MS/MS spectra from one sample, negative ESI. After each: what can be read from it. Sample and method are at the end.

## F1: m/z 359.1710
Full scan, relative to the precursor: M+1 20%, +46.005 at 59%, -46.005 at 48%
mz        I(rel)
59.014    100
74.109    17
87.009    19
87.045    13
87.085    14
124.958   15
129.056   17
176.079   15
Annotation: The ion is C17H27O8-. Retention time: 2.1 min. CE 30.
Peaks:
- 59.014 = C2H3O2-
- 87.009 = C3H3O3-
- 87.045 = C4H7O2-
- 129.056 = C6H9O3-

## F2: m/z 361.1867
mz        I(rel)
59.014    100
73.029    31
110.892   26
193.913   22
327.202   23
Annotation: The ion is C17H29O8-. Retention time: 2.1 min. CE 30.
Peaks:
- 59.014 = C2H3O2-
- 73.029 = C3H5O2-

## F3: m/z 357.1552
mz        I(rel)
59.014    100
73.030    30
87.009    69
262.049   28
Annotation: The ion is C17H25O8-. Retention time: 2.1 min. CE 30.
Peaks:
- 59.014 = C2H3O2-
- 73.030 = C3H5O2-
- 87.009 = C3H3O3-

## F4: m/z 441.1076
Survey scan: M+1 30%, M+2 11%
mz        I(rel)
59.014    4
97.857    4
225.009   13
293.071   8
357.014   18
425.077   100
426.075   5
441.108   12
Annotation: No annotation. Retention time: 2.2 min. CE 30.

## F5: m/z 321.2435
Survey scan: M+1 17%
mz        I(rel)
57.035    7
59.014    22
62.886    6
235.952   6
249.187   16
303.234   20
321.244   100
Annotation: C20H33O3-; most likely C20H34O3 as [M-H]-. No structure assigned. Retention time: 2.2 min. CE 30.
Peaks:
- 57.035 = C3H5O-
- 59.014 = C2H3O2-
- 249.187 = C16H25O2- (loss of C4H8O)
- 321.244 = C20H33O3- (precursor)

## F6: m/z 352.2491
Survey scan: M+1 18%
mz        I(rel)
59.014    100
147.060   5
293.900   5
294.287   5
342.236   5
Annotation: The ion is C20H34NO4-. Retention time: 2.2 min. CE 30.
Peaks:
- 59.014 = C2H3O2-

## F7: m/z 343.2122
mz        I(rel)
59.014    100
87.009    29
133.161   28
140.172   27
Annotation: The ion is C18H31O6-. Retention time: 2.2 min. CE 30.
Peaks:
- 59.014 = C2H3O2-
- 87.009 = C3H3O3-

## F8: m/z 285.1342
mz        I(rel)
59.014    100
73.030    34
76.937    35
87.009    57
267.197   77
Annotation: The ion is C14H21O6-. Retention time: 2.2 min. CE 30.
Peaks:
- 59.014 = C2H3O2-
- 73.030 = C3H5O2-
- 87.009 = C3H3O3- (loss of C11H18O3)

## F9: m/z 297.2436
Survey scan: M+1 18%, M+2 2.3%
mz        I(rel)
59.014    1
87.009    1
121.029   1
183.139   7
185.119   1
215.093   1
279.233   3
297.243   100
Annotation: The ion is C18H33O3-. Retention time: 2.2 min. CE 30.
Peaks:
- 59.014 = C2H3O2-
- 87.009 = C3H3O3-
- 183.139 = C11H19O2- (loss of C7H14O)
- 185.119 = C10H17O3- (loss of C8H16)
- 279.233 = C18H31O2- (loss of H2O)
- 297.243 = C18H33O3- (precursor)

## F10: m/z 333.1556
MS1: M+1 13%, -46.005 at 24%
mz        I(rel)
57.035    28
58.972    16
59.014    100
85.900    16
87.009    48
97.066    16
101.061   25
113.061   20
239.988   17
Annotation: Best ion formula, uncertain: C15H25O8-. Retention time: 2.3 min. CE 30.
Peaks:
- 57.035 = C3H5O-
- 59.014 = C2H3O2-
- 87.009 = C3H3O3-
- 97.066 = C6H9O-
- 101.061 = C5H9O2-
- 113.061 = C6H9O2-

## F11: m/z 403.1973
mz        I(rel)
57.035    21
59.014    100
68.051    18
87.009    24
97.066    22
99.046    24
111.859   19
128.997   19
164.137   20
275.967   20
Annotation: The ion is C19H31O9-. Retention time: 2.3 min. CE 30.
Peaks:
- 57.035 = C3H5O-
- 59.014 = C2H3O2-
- 87.009 = C3H3O3-
- 97.066 = C6H9O-
- 99.046 = C5H7O2-

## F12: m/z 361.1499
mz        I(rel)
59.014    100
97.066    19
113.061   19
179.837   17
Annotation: The ion is C16H25O9-. Retention time: 2.4 min. CE 30.
Peaks:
- 59.014 = C2H3O2-
- 97.066 = C6H9O-
- 113.061 = C6H9O2-

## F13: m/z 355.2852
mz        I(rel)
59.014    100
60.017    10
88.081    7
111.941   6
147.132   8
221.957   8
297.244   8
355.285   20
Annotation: The ion is C21H39O4-. Retention time: 2.4 min. CE 30.
Peaks:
- 59.014 = C2H3O2-
- 297.244 = C18H33O3- (loss of C3H6O)
- 355.285 = C21H39O4- (precursor)

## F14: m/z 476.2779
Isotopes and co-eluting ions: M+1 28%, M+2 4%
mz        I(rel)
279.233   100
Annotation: lysophosphatidylethanolamine; LPE 18:2; C23H44NO7P; [M-H]-. Double-bond position and branching are not determined. Retention time: 2.4 min. CE 30.
Peaks:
- 279.233 = C18H31O2- (loss of C5H12NO5P)

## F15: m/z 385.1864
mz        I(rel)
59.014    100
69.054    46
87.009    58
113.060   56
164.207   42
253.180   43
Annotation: The ion is C19H29O8-. Retention time: 2.5 min. CE 30.
Peaks:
- 59.014 = C2H3O2-
- 87.009 = C3H3O3-
- 113.060 = C6H9O2-

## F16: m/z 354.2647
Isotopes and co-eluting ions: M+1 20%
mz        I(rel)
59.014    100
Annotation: The ion is C20H36NO4-. Retention time: 2.5 min. CE 30.
Peaks:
- 59.014 = C2H3O2-

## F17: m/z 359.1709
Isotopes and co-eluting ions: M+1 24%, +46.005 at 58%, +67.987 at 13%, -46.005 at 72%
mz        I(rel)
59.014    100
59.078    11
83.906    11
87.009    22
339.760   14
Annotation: The ion is C17H27O8-. Retention time: 2.5 min. CE 30.
Peaks:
- 59.014 = C2H3O2-
- 87.009 = C3H3O3-

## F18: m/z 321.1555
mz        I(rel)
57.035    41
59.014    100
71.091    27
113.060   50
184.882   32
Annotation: The ion is C14H25O8-. Retention time: 2.6 min. CE 30.
Peaks:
- 57.035 = C3H5O-
- 59.014 = C2H3O2-
- 113.060 = C6H9O2-

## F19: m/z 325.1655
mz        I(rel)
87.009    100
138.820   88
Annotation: The ion is C17H25O6-. This ion alone may not settle the call. Retention time: 2.6 min. CE 30.
Peaks:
- 87.009 = C3H3O3-

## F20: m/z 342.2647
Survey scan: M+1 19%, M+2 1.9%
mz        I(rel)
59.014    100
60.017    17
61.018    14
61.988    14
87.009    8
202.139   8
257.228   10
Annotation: The ion is C19H36NO4-. Retention time: 2.6 min. CE 30.
Peaks:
- 59.014 = C2H3O2-
- 87.009 = C3H3O3-

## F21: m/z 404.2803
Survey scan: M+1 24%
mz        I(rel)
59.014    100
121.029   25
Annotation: The ion is C24H38NO4-. Retention time: 2.7 min. CE 30.
Peaks:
- 59.014 = C2H3O2-
- 121.029 = C7H5O2-

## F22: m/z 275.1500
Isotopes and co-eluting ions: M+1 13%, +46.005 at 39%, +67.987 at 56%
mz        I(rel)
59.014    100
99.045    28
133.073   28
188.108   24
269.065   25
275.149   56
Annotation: The ion is C13H23O6-. Retention time: 2.7 min. CE 30.
Peaks:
- 59.014 = C2H3O2-
- 99.045 = C5H7O2- (loss of C8H16O4)
- 275.149 = C13H23O6- (precursor)

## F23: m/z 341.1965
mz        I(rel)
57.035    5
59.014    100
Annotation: The ion is C18H29O6-. Retention time: 2.7 min. CE 30.
Peaks:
- 57.035 = C3H5O-
- 59.014 = C2H3O2-

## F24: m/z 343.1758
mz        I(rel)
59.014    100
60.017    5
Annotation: The ion is C17H27O7-. Retention time: 2.7 min. CE 30.
Peaks:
- 59.014 = C2H3O2-

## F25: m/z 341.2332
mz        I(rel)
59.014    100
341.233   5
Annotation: The ion is C19H33O5-. Retention time: 2.7 min. CE 30.
Peaks:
- 59.014 = C2H3O2-
- 341.233 = C19H33O5- (precursor)

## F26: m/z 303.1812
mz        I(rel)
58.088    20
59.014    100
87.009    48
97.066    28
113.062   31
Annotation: The ion is C15H27O6-. Retention time: 2.7 min. CE 30.
Peaks:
- 59.014 = C2H3O2-
- 87.009 = C3H3O3-
- 97.066 = C6H9O-
- 113.062 = C6H9O2- (loss of C9H18O4)

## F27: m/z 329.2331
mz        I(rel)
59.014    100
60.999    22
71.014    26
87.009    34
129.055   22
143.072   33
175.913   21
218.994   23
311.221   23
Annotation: The ion is C18H33O5-. Retention time: 2.8 min. CE 30.
Peaks:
- 59.014 = C2H3O2-
- 71.014 = C3H3O2-
- 87.009 = C3H3O3-
- 129.055 = C6H9O3-
- 143.072 = C7H11O3- (loss of C11H22O2)

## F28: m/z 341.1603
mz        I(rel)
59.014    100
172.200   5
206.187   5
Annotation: The ion is C17H25O7-. Retention time: 2.8 min. CE 30.
Peaks:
- 59.014 = C2H3O2-

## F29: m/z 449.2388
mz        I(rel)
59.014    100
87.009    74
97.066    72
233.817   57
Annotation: The ion is C21H37O10-. This ion alone may not settle the call. Retention time: 2.8 min. CE 30.
Peaks:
- 59.014 = C2H3O2-
- 87.009 = C3H3O3-
- 97.066 = C6H9O-

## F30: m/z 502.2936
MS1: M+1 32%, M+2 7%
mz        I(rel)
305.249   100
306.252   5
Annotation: [M-H]- of LPE 20:3, C25H46NO7P (rule-based lipid annotation). Retention time: 2.8 min. CE 30.
Peaks:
- 305.249 = C20H33O2- (loss of C5H12NO5P)

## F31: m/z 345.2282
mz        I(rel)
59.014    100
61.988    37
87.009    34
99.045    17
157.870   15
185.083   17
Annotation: The ion is C18H33O6-. Retention time: 2.8 min. CE 30.
Peaks:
- 59.014 = C2H3O2-
- 87.009 = C3H3O3-
- 99.045 = C5H7O2-

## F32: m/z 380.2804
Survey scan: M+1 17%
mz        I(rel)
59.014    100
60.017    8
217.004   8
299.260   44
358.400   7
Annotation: The ion is C22H38NO4-. Retention time: 2.8 min. CE 30.
Peaks:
- 59.014 = C2H3O2-
- 299.260 = C18H35O3- (loss of C4H3NO)

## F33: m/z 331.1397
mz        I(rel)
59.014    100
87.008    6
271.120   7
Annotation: The ion is C15H23O8-. Retention time: 2.9 min. CE 30.
Peaks:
- 59.014 = C2H3O2-
- 87.008 = C3H3O3-

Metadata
Sample origin: Caenorhabditis elegans
Instrument: Thermo Orbitrap ID-X Tribrid
Preparation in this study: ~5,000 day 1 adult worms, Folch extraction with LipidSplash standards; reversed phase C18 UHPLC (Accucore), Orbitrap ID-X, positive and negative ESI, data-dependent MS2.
Method: negative mode lipidomics, C18
Material: whole worms (day 1 adults)
Genotype: wild type
Medium: NGM plates with OP50, 51 mM NaCl
Time: day 1 adult
Study: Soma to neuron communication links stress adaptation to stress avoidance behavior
